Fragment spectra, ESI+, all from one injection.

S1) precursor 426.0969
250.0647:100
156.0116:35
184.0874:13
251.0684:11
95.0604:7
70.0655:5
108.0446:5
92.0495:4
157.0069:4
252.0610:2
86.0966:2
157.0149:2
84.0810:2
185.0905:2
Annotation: Ion C17H20N3O8S+, likely [M+H]+ of C17H19N3O8S; structure open. Estimated probability 0.92. Retention time: 2.1 min.
Peak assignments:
250.0647 = C11H12N3O2S+
184.0874 = C11H10N3+
156.0116 = C6H6NO2S+
108.0446 = C6H6NO+
95.0604 = C5H7N2+
92.0495 = C6H6N+
70.0655 = C4H8N+
Candidates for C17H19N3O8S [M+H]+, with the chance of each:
Nc1ccc(S(=O)(=O)N(c2ccccn2)C2OC(C(=O)O)C(O)C(O)C2O)cc1, p=0.49
O=C(O)C1OC(Nc2ccc(S(=O)(=O)Nc3ccccn3)cc2)C(O)C(O)C1O, p=0.08
other, p=0.43

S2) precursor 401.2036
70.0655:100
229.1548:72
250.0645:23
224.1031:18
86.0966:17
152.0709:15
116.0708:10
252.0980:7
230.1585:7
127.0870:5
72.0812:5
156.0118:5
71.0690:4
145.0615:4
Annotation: Ion C17H29N4O7+, likely [M+H]+ of C17H28N4O7; structure open. Class: Polypeptides. Estimated probability 0.97. Retention time: 2.2 min.
Peak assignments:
252.0980 = C11H14N3O4+
229.1548 = C11H21N2O3+
224.1031 = C10H14N3O3+
152.0709 = C8H10NO2+
127.0870 = C6H11N2O+
116.0708 = C5H10NO2+
86.0966 = C5H12N+
72.0812 = C4H10N+
70.0655 = C4H8N+
Candidates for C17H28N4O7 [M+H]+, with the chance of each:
CCC(C)C(NC(=O)C1CCCN1C(=O)CNC(=O)C(N)CC(=O)O)C(=O)O (in silico), p=0.09
CC(C)CC(NC(=O)C1CCCN1C(=O)CNC(=O)C(N)CC(=O)O)C(=O)O (in silico), p=0.04
other, p=0.87

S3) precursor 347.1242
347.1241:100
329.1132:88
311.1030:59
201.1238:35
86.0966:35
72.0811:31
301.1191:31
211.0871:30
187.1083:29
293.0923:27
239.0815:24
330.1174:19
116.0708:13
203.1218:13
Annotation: Best ion formula, uncertain: C17H19N2O6+. Estimated probability 0.69. Retention time: 2.2 min.
Peak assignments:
347.1241 = precursor
329.1132 = C17H17N2O5+ loss of H2O
311.1030 = C17H15N2O4+ loss of 2 H2O
301.1191 = C16H17N2O4+ loss of CH2O2
293.0923 = C17H13N2O3+ loss of 3 H2O
239.0815 = C14H11N2O2+
211.0871 = C13H11N2O+
116.0708 = C5H10NO2+
86.0966 = C5H12N+
72.0811 = C4H10N+
Candidates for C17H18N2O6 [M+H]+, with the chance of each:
O=C(O)c1cc2c([nH]c3ccccc32)c(C(O)CC(O)C(O)CO)n1 (in silico), p=0.11
other, p=0.89

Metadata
Source: Homo sapiens
Mass spectrometer: Q Exactive
Preparation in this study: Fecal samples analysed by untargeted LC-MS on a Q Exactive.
Material: feces
Clinical group: inflammatory bowel disease
Study: IBD Stool Samples Metabolomics
